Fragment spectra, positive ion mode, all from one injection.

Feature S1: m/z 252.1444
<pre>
55.055 <732> "C4H7+"
59.050 <1041> "C3H7O+"
69.070 <2336> "C5H9+"
70.065 <882>
71.049 <953> "C4H7O+"
81.034 <805> "C5H5O+"
81.070 <889> "C6H9+"
87.044 <750> "C4H7O2+"
93.070 <1352> "C7H9+"
97.065 <1042> "C6H9O+"
101.060 <1457> "C5H9O2+"
109.065 <792> "C7H9O+"
109.101 <794> "C8H13+"
115.076 <827> "C6H11O2+"
116.071 <1161>
120.081 <1749>
123.081 <788> "C8H11O+"
125.060 <3457> "C7H9O2+"
135.081 <685> "C9H11O+"
137.024 <961> "C7H5O3+"
138.092 <3470>
143.071 <7660> "C7H11O3+"
144.074 <970>
147.080 <712>
151.123 <1026>
161.081 <2470> "C7H13O4+ loss of C3H9NO2"
165.066 <1519>
189.091 <1094>
205.087 <762>
206.081 <770>
217.086 <1008>
217.107 <10000> "C10H17O5+ loss of H2O + NH3"
218.111 <1445>
235.097 <3317>
235.133 <693>
235.144 <876>
</pre>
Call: The ion is C10H22NO6+. Likely class: Hydroxy acids and derivatives. It comes off at 2.2 min.

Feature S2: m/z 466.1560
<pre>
57.034 <638> "C3H5O+"
69.034 <3777> "C4H5O+"
84.081 <482>
85.029 <2986> "C4H5O2+"
87.044 <4890> "C4H7O2+"
97.029 <6318> "C5H5O2+"
115.039 <10000> "C5H7O3+"
116.043 <474>
127.039 <693> "C6H7O3+"
133.050 <7524> "C5H9O4+"
137.024 <1936> "C7H5O3+"
150.076 <2021> "C5H12NO4+"
155.034 <8184> "C7H7O4+"
</pre>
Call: The ion is C18H28NO13+. It comes off at 1.1 min.

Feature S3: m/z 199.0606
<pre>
67.055 <1157> "C5H7+"
69.070 <1099> "C5H9+"
79.054 <2408> "C6H7+"
81.070 <1442> "C6H9+"
83.049 <1891> "C5H7O+"
85.029 <2231> "C4H5O2+"
93.070 <1383> "C7H9+"
95.049 <5762> "C6H7O+"
97.065 <1639> "C6H9O+"
107.049 <7261> "C7H7O+ loss of C2H4O4"
109.065 <798> "C7H9O+ loss of C2H2O4"
111.044 <3765> "C6H7O2+ loss of C3H4O3"
115.980 <1167>
123.044 <2471> "C7H7O2+ loss of C2H4O3"
125.060 <1984> "C7H9O2+ loss of C2H2O3"
127.039 <1400> "C6H7O3+ loss of C3H4O2"
128.951 <5205>
131.975 <3279>
135.081 <1155>
135.946 <1598>
139.039 <4009> "C7H7O3+ loss of C2H4O2"
140.047 <10000> "C7H8O3+•"
146.962 <1197>
153.055 <1764> "C8H9O3+ loss of CH2O2"
153.091 <1506>
154.087 <1487>
155.070 <3269> "C8H11O3+ loss of CO2"
158.962 <1865>
159.969 <1429>
163.076 <937>
163.086 <1207>
176.973 <779>
181.050 <1149> "C9H9O4+ loss of H2O"
181.086 <1375>
182.045 <961>
199.060 <1027> "C9H11O5+ (precursor)"
</pre>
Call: The ion is C9H11O5+. It comes off at 1.0 min.

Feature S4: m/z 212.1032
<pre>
55.055 <1307> "C4H7+"
70.065 <3456> "C4H8N+"
81.034 <1178> "C5H5O+"
84.045 <4384> "C4H6NO+"
87.044 <3321> "C4H7O2+"
96.044 <1778> "C5H6NO+"
101.060 <1704> "C5H9O2+"
110.060 <1126> "C6H8NO+"
113.964 <1243>
123.092 <1356> "C7H11N2+ loss of C2H3NO3"
124.076 <1146> "C7H10NO+ loss of C2H4N2O2"
125.071 <8620> "C6H9N2O+ loss of C3H5NO2"
126.055 <2864> "C6H8NO2+ loss of C3H6N2O"
152.071 <3178> "C8H10NO2+ loss of CH4N2O"
152.082 <2467> "C7H10N3O+ loss of C2H4O2"
153.066 <2315> "C7H9N2O2+ loss of C2H5NO"
154.086 <1095> "C8H12NO2+ loss of CH2N2O"
166.086 <2704>
167.082 <1691> "C8H11N2O2+ loss of CH3NO"
168.102 <1153>
168.113 <1962> "C8H14N3O+ loss of CO2"
170.914 <1889>
176.071 <1407>
177.102 <2246>
182.093 <1333> "C8H12N3O2+ loss of CH2O"
188.925 <1563>
193.098 <3665>
193.931 <4453>
194.082 <5196>
194.093 <10000> "C9H12N3O2+ loss of H2O"
194.118 <1843>
195.077 <9820> "C9H11N2O3+ loss of NH3"
195.113 <6256>
196.097 <1347>
196.108 <3509>
212.103 <4855> "C9H14N3O3+ (precursor)"
</pre>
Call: The ion is C9H14N3O3+. It comes off at 0.4 min.

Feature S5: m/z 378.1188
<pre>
70.065 <1158>
72.081 <575>
81.034 <491> "C5H5O+"
86.097 <1547>
111.044 <513> "C6H7O2+"
116.071 <1517>
120.081 <1470>
137.024 <626> "C7H5O3+"
139.039 <8379> "C7H7O3+"
140.043 <544>
161.060 <1128> "C10H9O2+"
163.039 <3523> "C9H7O3+"
181.050 <10000> "C9H9O4+"
182.053 <936>
233.045 <1868> "C12H9O5+"
233.165 <508>
242.057 <770>
255.065 <4626> "C15H11O4+"
256.068 <743>
283.061 <1951> "C16H11O5+ loss of C2H9NO3"
284.064 <533>
301.071 <4519> "C16H13O6+ loss of C2H7NO2"
302.074 <1022>
323.197 <450>
347.168 <672>
</pre>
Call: The ion is C18H20NO8+. It comes off at 2.3 min.

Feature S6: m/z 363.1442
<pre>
167.070 <10000> "C9H11O3+"
168.074 <1090>
181.050 <1317> "C9H9O4+"
216.123 <764>
313.107 <460> "C18H17O5+ loss of CH6O2"
</pre>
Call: Likely formula C19H22O7 ([M+H]+, ion C19H23O7+). It comes off at 2.0 min.

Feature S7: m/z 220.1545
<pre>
60.045 <919> "C2H6NO+"
86.097 <842> "C5H12N+"
88.039 <574> "C3H6NO2+"
88.112 <436> "C5H14N+"
121.076 <457>
132.102 <736> "C6H14NO2+ loss of C4H8O2"
141.055 <594>
146.081 <4058> "C6H12NO3+ loss of C4H10O"
173.129 <595>
202.144 <10000> "C10H20NO3+ loss of H2O"
203.148 <1429>
220.154 <1411> "C10H22NO4+ (precursor)"
</pre>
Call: Likely formula C10H21NO4 ([M+H]+, ion C10H22NO4+). It comes off at 0.5 min.
Ranked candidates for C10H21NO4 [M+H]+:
  Miglustat, CCCCN1CC(O)C(O)C(O)C1CO 11%
  something else 89%

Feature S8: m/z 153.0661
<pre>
59.050 <632> "C3H7O+ loss of C4H2N2O"
72.937 <1644>
73.065 <2324>
79.054 <605> "C6H7+ loss of CH2N2O2"
80.050 <618> "C5H6N+ loss of C2H3NO2"
81.070 <533> "C6H9+ loss of CN2O2"
89.060 <944>
93.070 <1072>
95.049 <1195> "C6H7O+ loss of CH2N2O"
96.044 <439> "C5H6NO+ loss of C2H3NO"
97.065 <589> "C6H9O+ loss of CN2O"
102.022 <759>
107.061 <777> "C6H7N2+ loss of CH2O2"
107.086 <729>
108.045 <658> "C6H6NO+ loss of CH3NO"
108.081 <591>
109.076 <8364> "C6H9N2+ loss of CO2"
109.959 <1212>
110.060 <672> "C6H8NO+ loss of HNCO"
110.079 <681>
111.044 <698> "C6H7O2+ loss of CH2N2"
111.081 <1277>
111.969 <527>
113.964 <4143>
124.076 <575>
125.071 <10000> "C6H9N2O+ loss of CO"
126.055 <556> "C6H8NO2+ loss of HCN"
126.075 <702>
130.017 <1360>
131.975 <981>
135.056 <1057> "C7H7N2O+ loss of H2O"
135.081 <507>
135.102 <800>
136.040 <501> "C7H6NO2+ loss of NH3"
136.076 <878>
153.066 <7144> "C7H9N2O2+ (precursor)"
</pre>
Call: Likely formula C7H8N2O2 ([M+H]+, ion C7H9N2O2+). It comes off at 0.8 min.
Ranked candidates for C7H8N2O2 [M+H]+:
  3,5-diaminobenzoic acid, Nc1cc(N)cc(C(=O)O)c1 18%
  5,6-dimethylpyrazine-2-carboxylic acid, Cc1ncc(C(=O)O)nc1C 8%
  1-amino-3-prop-2-enylpyrrole-2,5-dione, C=CCC1=CC(=O)N(N)C1=O 5%
  something else 69%

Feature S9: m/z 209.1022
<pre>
55.055 <847> "C4H7+"
59.050 <3206> "C3H7O+"
77.060 <1376> "C3H9O2+"
83.049 <491> "C5H7O+"
87.044 <8945> "C4H7O2+"
88.048 <442>
89.060 <3438> "C4H9O2+"
101.060 <1641> "C5H9O2+"
103.039 <10000> "C4H7O3+"
103.075 <1697> "C5H11O2+"
104.042 <415>
107.070 <524> "C4H11O3+"
109.076 <480>
110.060 <3413>
133.086 <440> "C6H13O3+ loss of C2H4O3"
148.112 <1240>
163.097 <3459> "C7H15O4+ loss of CH2O2"
164.107 <462>
192.066 <466>
192.103 <542>
193.098 <763>
</pre>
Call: The ion is C8H17O6+. It comes off at 0.6 min.

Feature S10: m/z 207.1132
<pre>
55.018 <216> "C3H3O+"
67.055 <175> "C5H7+"
76.076 <331> "C3H10NO+"
81.070 <174> "C6H9+"
83.049 <212> "C5H7O+"
84.960 <567>
87.044 <504> "C4H7O2+"
91.891 <194>
93.070 <350> "C7H9+"
95.049 <168> "C6H7O+"
97.065 <157> "C6H9O+"
99.044 <202> "C5H7O2+"
101.060 <304> "C5H9O2+"
108.081 <304> "C7H10N+ loss of C4H5NO2"
111.081 <216> "C7H11O+ loss of C4H4N2O"
120.081 <212> "C8H10N+ loss of C3H5NO2"
121.065 <196> "C8H9O+ loss of C3H6N2O"
122.097 <998> "C8H12N+ loss of C3H3NO2"
125.096 <264> "C8H13O+ loss of C3H2N2O"
146.060 <695> "C9H8NO+ loss of C2H7NO"
148.112 <157> "C10H14N+ loss of CHNO2"
149.060 <399> "C9H9O2+ loss of C2H6N2"
149.096 <310> "C10H13O+ loss of CH2N2O"
153.091 <220> "C9H13O2+ loss of C2H2N2"
161.107 <297> "C10H13N2+ loss of CH2O2"
162.055 <943> "C9H8NO2+ loss of C2H7N"
162.092 <514> "C10H12NO+ loss of CH3NO"
163.087 <165> "C9H11N2O+ loss of C2H4O"
163.123 <215> "C10H15N2+ loss of CO2"
166.086 <241> "C9H12NO2+ loss of C2H3N"
171.102 <162>
179.118 <291> "C10H15N2O+ loss of CO"
184.970 <185>
190.087 <404> "C11H12NO2+ loss of NH3"
191.082 <315> "C10H11N2O2+ loss of CH4"
207.113 <10000> "C11H15N2O2+ (precursor)"
</pre>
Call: Likely formula C11H14N2O2 ([M+H]+, ion C11H15N2O2+). It comes off at 0.9 min.

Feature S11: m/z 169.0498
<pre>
79.054 <614> "C6H7+ loss of C2H2O4"
81.034 <628> "C5H5O+ loss of C3H4O3"
81.070 <2443> "C6H9+ loss of C2O4"
89.060 <407>
93.070 <421>
95.086 <685>
107.086 <799>
107.960 <594>
109.029 <3096> "C6H5O2+ loss of C2H4O2"
109.065 <4492>
110.068 <464>
111.044 <1974> "C6H7O2+ loss of C2H2O2"
111.081 <575>
123.081 <2263>
124.076 <506>
125.097 <504>
126.031 <1775> "C6H6O3+•"
127.039 <957> "C6H7O3+ loss of C2H2O"
128.020 <533>
141.055 <10000> "C7H9O3+ loss of CO"
142.058 <813>
151.076 <880>
151.087 <479>
152.071 <627>
154.026 <616>
155.034 <4417> "C7H7O4+ loss of CH2"
169.050 <5493> "C8H9O4+ (precursor)"
</pre>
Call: Likely formula C8H8O4 ([M+H]+, ion C8H9O4+). It comes off at 2.1 min.
Ranked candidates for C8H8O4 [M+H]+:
  2,6-Dimethoxyquinone, COC1=CC(=O)C=C(OC)C1=O 18%
  2,5-Dimethoxy-1,4-benzoquinone, COC1=CC(=O)C(OC)=CC1=O 14%
  4,5-dimethoxycyclohexa-3,5-diene-1,2-dione, COC1=CC(=O)C(=O)C=C1OC 5%
  3,5-dimethoxycyclohexa-3,5-diene-1,2-dione, COC1=CC(=O)C(=O)C(OC)=C1 4%
  something else 59%

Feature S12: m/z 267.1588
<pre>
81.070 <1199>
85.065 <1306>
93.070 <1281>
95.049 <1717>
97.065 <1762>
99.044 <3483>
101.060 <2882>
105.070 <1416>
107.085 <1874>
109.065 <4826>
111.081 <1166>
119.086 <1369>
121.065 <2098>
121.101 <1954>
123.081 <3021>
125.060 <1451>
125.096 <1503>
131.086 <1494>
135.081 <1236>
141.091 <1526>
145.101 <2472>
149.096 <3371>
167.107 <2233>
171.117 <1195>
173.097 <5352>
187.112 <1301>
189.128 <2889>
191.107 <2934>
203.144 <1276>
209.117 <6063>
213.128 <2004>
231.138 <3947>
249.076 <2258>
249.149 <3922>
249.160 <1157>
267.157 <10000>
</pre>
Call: Unknown. It comes off at 2.4 min.

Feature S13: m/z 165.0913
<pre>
59.050 <731> "C3H7O+"
67.055 <1324> "C5H7+ loss of C5H6O2"
73.065 <1508> "C4H9O+ loss of C6H4O"
81.070 <800> "C6H9+ loss of C4H4O2"
84.960 <9775>
85.065 <685> "C5H9O+ loss of C5H4O"
91.054 <515> "C7H7+ loss of C3H6O2"
93.070 <1383> "C7H9+ loss of C3H4O2"
95.049 <909> "C6H7O+ loss of C4H6O"
95.086 <1847> "C7H11+ loss of C3H2O2"
102.970 <1237>
105.070 <664> "C8H9+ loss of C2H4O2"
107.049 <685> "C7H7O+ loss of C3H6O"
107.086 <776> "C8H11+ loss of C2H2O2"
109.065 <1133> "C7H9O+ loss of C3H4O"
109.101 <2842> "C8H13+ loss of C2O2"
119.086 <3113> "C9H11+ loss of CH2O2"
120.081 <577>
121.101 <485> "C9H13+ loss of CO2"
123.081 <3586> "C8H11O+ loss of C2H2O"
125.987 <627>
129.070 <467> "C10H9+ loss of 2 H2O"
137.096 <10000> "C9H13O+ loss of CO"
138.100 <969>
143.997 <452>
147.081 <3484> "C10H11O+ loss of H2O"
148.084 <440>
155.107 <1152>
165.091 <3645> "C10H13O2+ (precursor)"
</pre>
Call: The ion is C10H13O2+. It comes off at 1.9 min.

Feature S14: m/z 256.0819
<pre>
70.065 <1903> "C4H8N+"
81.034 <1641> "C5H5O+"
84.045 <1685> "C4H6NO+"
89.060 <1486> "C4H9O2+"
95.049 <1117> "C6H7O+"
98.060 <1024> "C5H8NO+"
101.060 <1398> "C5H9O2+"
111.044 <1039> "C6H7O2+"
114.055 <1785> "C5H8NO2+"
125.108 <1256>
126.055 <2191> "C6H8NO2+"
130.050 <2079> "C5H8NO3+"
136.076 <1688> "C8H10NO+"
137.060 <1200> "C8H9O2+"
137.071 <1315>
140.071 <2844> "C7H10NO2+"
142.050 <2330> "C6H8NO3+"
147.092 <1188>
155.081 <1851>
164.071 <3428> "C9H10NO2+ loss of C2H4O4"
165.102 <2041>
182.082 <3171> "C9H12NO3+ loss of C2H2O3"
192.066 <10000> "C10H10NO3+ loss of CH2O2 + H2O"
193.070 <1722>
194.082 <1136> "C10H12NO3+ loss of CH2O3"
210.076 <2340> "C10H12NO4+ loss of CH2O2"
210.113 <2274>
211.108 <1104>
221.129 <3186>
237.124 <1942>
238.071 <6333> "C11H12NO5+ loss of H2O"
238.108 <1915>
239.091 <1245>
239.103 <1750>
239.139 <4744>
256.082 <3547> "C11H14NO6+ (precursor)"
</pre>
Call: Likely formula C11H13NO6 ([M+H]+, ion C11H14NO6+). It comes off at 0.6 min.
Ranked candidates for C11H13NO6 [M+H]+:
  2-(3,4-dimethyl-2,5-dioxopyrrol-1-yl)pentanedioic acid, CC1=C(C)C(=O)N(C(CCC(=O)O)C(=O)O)C1=O 11%
  something else 89%

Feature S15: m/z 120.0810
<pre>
62.930 <201>
74.060 <97>
91.054 <188> "C7H7+ loss of CH3N"
93.070 <804> "C7H9+ loss of HCN"
95.049 <104>
103.054 <2124> "C8H7+ loss of NH3"
104.058 <180>
120.081 <10000> "C8H10N+ (precursor)"
</pre>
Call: The ion is C8H10N+. It comes off at 0.6 min.

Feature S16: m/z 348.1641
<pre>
74.060 <415>
85.029 <1434> "C4H5O2+"
86.096 <530>
116.071 <1055>
136.076 <678>
145.050 <418> "C6H9O4+"
151.076 <10000> "C9H11O2+"
152.079 <988>
169.086 <562> "C9H13O3+"
189.088 <432>
207.113 <443>
</pre>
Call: The ion is C15H26NO8+. Likely class: Organooxygen compounds. It comes off at 1.1 min.

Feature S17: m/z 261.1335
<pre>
79.054 <917> "C6H7+"
81.070 <2397> "C6H9+"
93.070 <592> "C7H9+"
95.086 <2739> "C7H11+"
97.065 <511> "C6H9O+"
99.044 <606> "C5H7O2+"
101.060 <696> "C5H9O2+"
105.070 <1254> "C8H9+"
109.065 <2378> "C7H9O+"
111.081 <522> "C7H11O+"
116.071 <692>
121.065 <1138> "C8H9O+"
123.081 <10000> "C8H11O+"
124.084 <1019>
125.060 <2871> "C7H9O2+"
139.076 <877> "C8H11O2+"
141.091 <1824> "C8H13O2+"
149.060 <456> "C9H9O2+"
151.076 <4460> "C9H11O2+"
152.079 <462>
155.107 <635> "C9H15O2+"
167.070 <1755> "C9H11O3+ loss of C3H10O3"
167.107 <856> "C10H15O2+ loss of C2H6O4"
169.086 <2450> "C9H13O3+ loss of C3H8O3"
179.107 <570> "C11H15O2+ loss of CH6O4"
185.081 <2092> "C9H13O4+ loss of C3H8O2"
187.097 <2388> "C9H15O4+ loss of C3H6O2"
191.107 <527>
197.117 <523> "C11H17O3+ loss of CH2O2 + H2O"
209.118 <1204>
209.154 <558>
225.112 <567> "C12H17O4+ loss of 2 H2O"
227.128 <1833>
243.123 <4207> "C12H19O5+ loss of H2O"
244.126 <641>
245.139 <911>
</pre>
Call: The ion is C12H21O6+. It comes off at 2.5 min.

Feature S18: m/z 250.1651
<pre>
100.112 <446> "C6H14N+"
176.092 <1290> "C7H14NO4+ loss of C4H10O"
214.144 <614> "C11H20NO3+ loss of 2 H2O"
232.118 <540>
232.155 <10000> "C11H22NO4+ loss of H2O"
233.158 <1396>
250.165 <1184> "C11H24NO5+ (precursor)"
</pre>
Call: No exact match. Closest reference: *NC(C=O)C(O)C(O)C(O)CO with * = one 10:1 alkyl chain ([M+H]+ 318.2275), shifted by -68.0626 (-C5H8). So [M+H]+ of C11H23NO5. The link is tentative. It comes off at 0.5 min.

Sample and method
Sample origin: Homo sapiens
Mass spectrometer: Q Exactive
Study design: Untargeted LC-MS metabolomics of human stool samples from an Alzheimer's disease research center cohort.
Material: stool
Project: U19 Stanford ADRC Samples
